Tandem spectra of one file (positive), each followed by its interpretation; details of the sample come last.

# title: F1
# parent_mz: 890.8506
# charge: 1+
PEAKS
369.3423;6
575.4988;10
577.5123;16
589.5532;25 <C39H73O3+>
591.5107;9
591.5627;100
593.5835;97 <C39H77O3+>
603.5311;32
605.5456;8
617.5827;84
617.6121;10
619.6038;22 <C41H79O3+>
645.6069;26 <C42H79NO3+•>
873.8261;15 <C57H109O5+>
END
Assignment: The ion is C57H112NO5+. Likely class: Glycerolipids. RT = 11.3 min

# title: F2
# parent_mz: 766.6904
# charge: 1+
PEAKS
465.3892;3
467.4083;37 <C29H55O4+>
493.4233;43 <C31H57O4+>
495.4366;13
521.4547;21 <C33H61O4+>
523.4689;5
549.4846;21 <C35H65O4+>
551.5001;6
577.5153;24
605.5511;2 <C39H73O4+>
749.6609;2
766.6876;100 <C47H92NO6+ precursor>
END
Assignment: [M+NH4]+ of TG 44:1, C47H88O6 (rule-based lipid annotation). Only the total of carbons and double bonds is known. RT = 9.9 min

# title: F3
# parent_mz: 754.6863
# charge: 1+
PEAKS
88.1116;1
211.2086;1
453.3893;4
467.4107;9 <C29H55O4+>
481.4247;37 <C30H57O4+>
495.4384;24 <C31H59O4+>
509.4546;24 <C32H61O4+>
523.4468;1
523.4673;7
537.4868;23 <C34H65O4+>
551.5049;7 <C35H67O4+>
565.5209;9 <C36H69O4+>
719.6901;2
754.6930;100 <C46H92NO6+ precursor>
END
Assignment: Level 3: TG 43:0 | C46H88O6 | [M+NH4]+. RT = 10.0 min

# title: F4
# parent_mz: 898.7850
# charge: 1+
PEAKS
261.2215;5 <C18H29O+>
263.2367;9 <C18H31O+>
337.2734;6 <C21H37O3+>
339.2888;7 <C21H39O3+>
575.5015;10 <C37H67O4+>
599.4991;75
601.5146;100
603.1229;6
603.5291;32
625.5161;9 <C41H69O4+>
863.7452;13 <C57H99O5+>
881.7530;81
895.8966;7
898.7795;68 <C57H104NO6+ precursor>
END
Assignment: Precursor ion composition C57H104NO6+; no structure assigned. RT = 10.3 min

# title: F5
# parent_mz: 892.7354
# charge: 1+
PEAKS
261.2204;1 <C18H29O+>
337.2723;2 <C21H37O3+>
571.4702;3 <C37H63O4+>
573.4849;4 <C37H65O4+>
577.5167;2 <C37H69O4+>
593.5113;2 <C37H69O5+>
595.4694;15 <C39H63O4+>
597.4850;23 <C39H65O4+>
599.4999;8 <C39H67O4+>
619.5252;5
621.4859;2 <C41H65O4+>
857.6989;2 <C57H93O5+>
875.7088;14 <C57H95O6+>
892.7344;100 <C57H98NO6+ precursor>
END
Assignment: [M+NH4]+ of TG 54:8, C57H94O6 (rule-based lipid annotation). Sum composition; the individual chains are not resolved. RT = 9.7 min

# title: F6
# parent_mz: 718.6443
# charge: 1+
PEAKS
147.1182;3
369.3501;100 <C27H45+>
397.3828;17 <C29H49+>
718.6522;40 <C49H84NO2+ precursor>
END
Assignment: [M+NH4]+ of CE 22:4, C49H80O2 (rule-based lipid annotation). The chain is known only by its carbons and double bonds. RT = 10.9 min

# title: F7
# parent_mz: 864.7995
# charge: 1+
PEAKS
88.1136;26
549.4825;2
551.4996;11
565.4828;1 <C35H65O5+>
575.5132;1
577.5165;22 <C37H69O4+>
579.5313;1 <C37H71O4+>
591.4937;2
605.5464;3
622.4979;1
847.7303;2
847.7557;1
861.9863;1
864.7874;100
END
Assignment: Level 4: C54H106NO6+. RT = 10.1 min

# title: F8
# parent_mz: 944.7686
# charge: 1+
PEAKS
269.2257;1 <C20H29+>
287.2369;2 <C20H31O+>
337.2727;3 <C21H37O3+>
339.2894;2 <C21H39O3+>
597.4857;2 <C39H65O4+>
599.5007;12 <C39H67O4+>
621.4863;1 <C41H65O4+>
623.5013;26 <C41H67O4+>
625.5165;9 <C41H69O4+>
645.4846;3 <C43H65O4+>
647.5005;6 <C43H67O4+>
649.5159;2 <C43H69O4+>
927.7364;10
944.7646;100 <C61H102NO6+ precursor>
END
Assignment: The ion is C61H102NO6+. RT = 10.0 min

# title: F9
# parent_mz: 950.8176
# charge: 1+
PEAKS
339.2893;2 <C21H39O3+>
575.5009;2 <C37H67O4+>
577.5162;5 <C37H69O4+>
601.5157;3 <C39H69O4+>
603.5319;11 <C39H71O4+>
625.5192;1 <C41H69O4+>
627.5327;1 <C41H71O4+>
629.5460;5
649.5119;4
651.5322;12 <C43H71O4+>
653.5463;6
677.5465;5 <C45H73O4+>
933.7876;12 <C61H105O6+>
950.8124;100 <C61H108NO6+ precursor>
END
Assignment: triacylglycerol; TG 58:7; C61H104O6; [M+NH4]+. RT = 10.5 min

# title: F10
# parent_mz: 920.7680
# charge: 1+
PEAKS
287.2359;2 <C20H31O+>
337.2727;4 <C21H37O3+>
339.2877;3 <C21H39O3+>
573.4850;6 <C37H65O4+>
575.5003;15 <C37H67O4+>
599.5005;31 <C39H67O4+>
601.5156;25 <C39H69O4+>
621.4848;11 <C41H65O4+>
623.5002;19 <C41H67O4+>
625.5151;9
647.4990;5
649.5115;3
903.7374;20
920.7617;100 <C59H102NO6+ precursor>
END
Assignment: Formula only (level 4): ion C59H102NO6+; adduct uncertain. RT = 10.1 min

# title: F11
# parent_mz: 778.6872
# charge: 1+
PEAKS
479.4077;8 <C30H55O4+>
481.4229;7 <C30H57O4+>
491.3330;3
505.4249;11 <C32H57O4+>
507.4397;4 <C32H59O4+>
519.4377;5
521.4526;8
549.4834;5
561.4879;6 <C36H65O4+>
575.5015;3 <C37H67O4+>
577.5166;18 <C37H69O4+>
743.6167;18
761.6292;6
778.6861;100 <C48H92NO6+ precursor>
END
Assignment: Level 3: TG 45:2 | C48H88O6 | [M+NH4]+. Only the total of carbons and double bonds is known. RT = 9.8 min

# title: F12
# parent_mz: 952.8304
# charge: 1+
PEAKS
313.2513;1 <C22H33O+>
339.2888;1 <C21H39O3+>
577.5146;5
603.5315;7 <C39H71O4+>
605.5492;6 <C39H73O4+>
625.5146;2
629.5461;1
631.5618;5
651.5316;9 <C43H71O4+>
653.5486;14 <C43H73O4+>
655.5616;2
679.5658;4 <C45H75O4+>
935.8032;13 <C61H107O6+>
952.8292;100 <C61H110NO6+ precursor>
END
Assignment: triacylglycerol; TG 58:6; C61H106O6; [M+NH4]+. RT = 10.6 min

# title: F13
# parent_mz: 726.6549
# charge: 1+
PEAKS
425.3633;3 <C26H49O4+>
439.3789;10 <C27H51O4+>
453.3917;40 <C28H53O4+>
467.4113;18 <C29H55O4+>
481.4214;10
495.4501;4
509.4519;16
523.4656;2
523.4907;3
537.4761;6
537.4974;4
551.4928;13
565.5087;3
726.6573;100 <C44H88NO6+ precursor>
END
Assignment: The ion is C44H88NO6+. Likely class: Glycerolipids. RT = 9.7 min

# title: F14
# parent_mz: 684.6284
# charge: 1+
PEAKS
81.0725;5
135.1166;4 <C10H15+>
193.1938;5
203.1780;4
233.2255;4 <C17H29+>
243.2127;4
287.2711;4
368.1629;3
369.3504;100 <C27H45+>
383.3335;4 <C27H43O+>
387.3555;3
649.5886;15 <C45H77O2+>
667.6037;4
684.6243;77 <C45H82NO3+ precursor>
END
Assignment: The ion is C45H82NO3+. RT = 10.0 min

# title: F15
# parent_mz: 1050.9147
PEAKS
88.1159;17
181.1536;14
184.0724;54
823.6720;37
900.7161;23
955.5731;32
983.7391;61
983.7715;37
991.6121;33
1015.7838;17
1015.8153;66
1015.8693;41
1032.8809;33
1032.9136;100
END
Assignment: No confident match or formula. RT = 9.9 min

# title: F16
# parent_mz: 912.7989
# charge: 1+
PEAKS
88.1128;2
339.2873;2
575.4985;3
577.5162;3
599.4995;4
601.5161;100 <C39H69O4+>
603.5306;40
613.4775;6
615.4999;3
625.5168;4
877.7288;2
895.7321;28
END
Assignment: [M+NH4]+ of TG 55:5, C58H102O6 (rule-based lipid annotation). Sum composition; the individual chains are not resolved. RT = 9.9 min

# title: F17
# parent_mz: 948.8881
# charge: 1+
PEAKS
549.4910;2 <C35H65O4+>
563.4966;2
577.5112;9
605.5450;2
647.5883;2 <C41H77NO4+•>
649.6010;17
651.6055;4
663.6213;2
675.6254;17 <C44H83O4+>
677.6466;8 <C44H85O4+>
689.6559;2
691.6595;2 <C45H87O4+>
888.6219;2
948.8855;100 <C60H118NO6+ precursor>
END
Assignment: The ion is best explained as C60H118NO6+. RT = 11.5 min

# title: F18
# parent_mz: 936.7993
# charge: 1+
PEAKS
102.1288;2
577.5148;1
589.5175;6 <C38H69O4+>
591.5319;17 <C38H71O4+>
615.5305;2
617.5479;2 <C40H73O4+>
637.5171;4 <C42H69O4+>
649.5275;3 <C39H71NO6+•>
854.7240;6 <C54H96NO6+>
918.8589;13
919.7683;4
919.8016;2 <C60H105NO5+•>
919.8511;2
936.7964;100 <C60H106NO6+ precursor>
END
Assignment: The ion is C60H106NO6+. RT = 10.4 min

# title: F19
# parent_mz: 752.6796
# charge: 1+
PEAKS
88.1131;3
453.3922;19 <C28H53O4+>
465.3940;3 <C29H53O4+>
467.4089;6 <C29H55O4+>
479.4084;19 <C30H55O4+>
481.4254;6 <C30H57O4+>
493.4233;12 <C31H57O4+>
495.4423;2 <C31H59O4+>
507.4381;7 <C32H59O4+>
535.4719;8 <C34H63O4+>
549.4874;4 <C35H65O4+>
563.5012;11 <C36H67O4+>
577.5157;10 <C37H69O4+>
752.6761;100 <C46H90NO6+ precursor>
END
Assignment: The ion is C46H90NO6+. Likely class: Glycerolipids. RT = 9.7 min

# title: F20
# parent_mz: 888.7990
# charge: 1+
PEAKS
88.1136;5
575.4994;8
577.5164;100 <C37H69O4+>
589.4825;2
601.5179;3
603.5318;2
615.4948;4
871.7324;21
END
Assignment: C56H106NO6+; most likely C56H102O6 as [M+NH4]+. No structure assigned. RT = 10.0 min

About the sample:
Run details: run type: pooled QC; method: reversed phase LC-QTOF
Data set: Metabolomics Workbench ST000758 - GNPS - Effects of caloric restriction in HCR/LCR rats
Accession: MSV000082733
